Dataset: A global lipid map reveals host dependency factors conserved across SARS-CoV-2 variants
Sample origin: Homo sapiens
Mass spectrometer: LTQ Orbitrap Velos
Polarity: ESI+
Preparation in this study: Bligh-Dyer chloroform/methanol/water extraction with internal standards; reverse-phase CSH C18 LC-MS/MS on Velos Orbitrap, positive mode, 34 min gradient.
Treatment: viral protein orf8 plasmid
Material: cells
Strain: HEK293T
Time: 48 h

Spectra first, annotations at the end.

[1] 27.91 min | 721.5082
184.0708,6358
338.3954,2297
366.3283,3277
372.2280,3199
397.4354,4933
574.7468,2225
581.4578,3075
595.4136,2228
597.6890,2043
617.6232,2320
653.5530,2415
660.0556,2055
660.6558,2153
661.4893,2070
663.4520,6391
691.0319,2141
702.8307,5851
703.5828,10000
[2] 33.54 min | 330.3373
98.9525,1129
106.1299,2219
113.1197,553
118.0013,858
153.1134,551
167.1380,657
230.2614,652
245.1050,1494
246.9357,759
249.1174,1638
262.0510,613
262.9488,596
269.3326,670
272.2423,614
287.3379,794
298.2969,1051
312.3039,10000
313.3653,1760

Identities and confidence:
1 (721.5082): Unknown.
2 (330.3373): The ion is C20H44NO2+.
Structure candidates for C20H40O2 [M+NH4]+, most likely first: 0.30 eicosanoate, CCCCCCCCCCCCCCCCCCCC(=O)O; 0.06 ethyl stearate, CCCCCCCCCCCCCCCCCC(=O)OCC; 0.64 none of these
